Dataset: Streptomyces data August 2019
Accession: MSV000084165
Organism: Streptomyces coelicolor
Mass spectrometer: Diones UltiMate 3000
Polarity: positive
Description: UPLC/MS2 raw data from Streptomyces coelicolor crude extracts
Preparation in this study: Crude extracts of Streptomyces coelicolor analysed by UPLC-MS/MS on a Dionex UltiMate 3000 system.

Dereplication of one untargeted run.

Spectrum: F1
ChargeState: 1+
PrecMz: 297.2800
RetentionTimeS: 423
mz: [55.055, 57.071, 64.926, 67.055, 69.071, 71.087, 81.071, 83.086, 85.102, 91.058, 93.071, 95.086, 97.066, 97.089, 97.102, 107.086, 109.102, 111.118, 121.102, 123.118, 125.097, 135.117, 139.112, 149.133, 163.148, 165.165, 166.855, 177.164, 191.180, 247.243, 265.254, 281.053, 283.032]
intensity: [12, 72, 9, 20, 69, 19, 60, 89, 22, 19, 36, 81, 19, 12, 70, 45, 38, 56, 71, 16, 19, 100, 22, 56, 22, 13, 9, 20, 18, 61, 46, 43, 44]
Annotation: Ion formula C19H37O2+; adduct and structure open. (p = 1.00).
Peaks:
- 55.055 C4H7+
- 57.071 C4H9+
- 67.055 C5H7+
- 69.071 C5H9+
- 71.087 C5H11+
- 81.071 C6H9+
- 83.086 C6H11+
- 85.102 C6H13+
- 93.071 C7H9+
- 95.086 C7H11+
- 97.066 C6H9O+
- 97.102 C7H13+
- 107.086 C8H11+
- 109.102 C8H13+
- 111.118 C8H15+
- 121.102 C9H13+
- 123.118 C9H15+
- 125.097 C8H13O+
- 135.117 C10H15+
- 139.112 C9H15O+
- 149.133 C11H17+
- 163.148 C12H19+
- 165.165 C12H21+
- 247.243 C18H31+ loss of CH6O2
- 265.254 C18H33O+ loss of CH4O

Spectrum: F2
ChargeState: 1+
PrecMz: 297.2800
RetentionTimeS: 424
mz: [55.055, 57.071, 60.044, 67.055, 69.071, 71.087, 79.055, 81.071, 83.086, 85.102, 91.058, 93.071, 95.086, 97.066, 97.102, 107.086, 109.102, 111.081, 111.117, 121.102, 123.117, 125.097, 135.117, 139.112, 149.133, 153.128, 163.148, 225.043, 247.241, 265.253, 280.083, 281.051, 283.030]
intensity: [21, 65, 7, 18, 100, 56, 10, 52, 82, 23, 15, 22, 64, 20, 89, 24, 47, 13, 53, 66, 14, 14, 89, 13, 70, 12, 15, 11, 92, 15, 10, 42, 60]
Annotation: Ion formula C19H37O2+; adduct and structure open. (p = 1.00).
Peaks:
- 55.055 C4H7+
- 57.071 C4H9+
- 67.055 C5H7+
- 69.071 C5H9+
- 71.087 C5H11+
- 79.055 C6H7+
- 81.071 C6H9+
- 83.086 C6H11+
- 85.102 C6H13+
- 93.071 C7H9+
- 95.086 C7H11+
- 97.066 C6H9O+
- 97.102 C7H13+
- 107.086 C8H11+
- 109.102 C8H13+
- 111.081 C7H11O+
- 111.117 C8H15+
- 121.102 C9H13+
- 123.117 C9H15+
- 125.097 C8H13O+
- 135.117 C10H15+
- 139.112 C9H15O+
- 149.133 C11H17+
- 153.128 C10H17O+
- 163.148 C12H19+
- 265.253 C18H33O+ loss of CH4O

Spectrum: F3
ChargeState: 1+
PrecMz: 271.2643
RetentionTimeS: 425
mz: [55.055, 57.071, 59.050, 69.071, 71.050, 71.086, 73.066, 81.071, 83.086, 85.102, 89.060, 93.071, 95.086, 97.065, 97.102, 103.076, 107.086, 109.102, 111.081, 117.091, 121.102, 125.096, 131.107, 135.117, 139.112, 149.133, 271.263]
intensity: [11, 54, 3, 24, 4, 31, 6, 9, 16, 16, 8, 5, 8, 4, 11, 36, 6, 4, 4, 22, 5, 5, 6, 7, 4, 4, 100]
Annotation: Likely formula C17H34O2 ([M+H]+, ion C17H35O2+). (p = 0.99).
Peaks:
- 55.055 C4H7+
- 57.071 C4H9+
- 59.050 C3H7O+
- 69.071 C5H9+
- 71.050 C4H7O+
- 71.086 C5H11+
- 73.066 C4H9O+
- 81.071 C6H9+
- 83.086 C6H11+
- 85.102 C6H13+
- 93.071 C7H9+
- 95.086 C7H11+
- 97.065 C6H9O+
- 97.102 C7H13+
- 103.076 C5H11O2+
- 107.086 C8H11+
- 109.102 C8H13+
- 111.081 C7H11O+
- 117.091 C6H13O2+
- 121.102 C9H13+
- 125.096 C8H13O+
- 131.107 C7H15O2+
- 135.117 C10H15+
- 139.112 C9H15O+
- 149.133 C11H17+
- 271.263 C17H35O2+ (precursor)
Structure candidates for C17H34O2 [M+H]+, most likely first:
- Methyl hexadecanoate, CCCCCCCCCCCCCCCC(=O)OC: 0.38
- other: 0.62
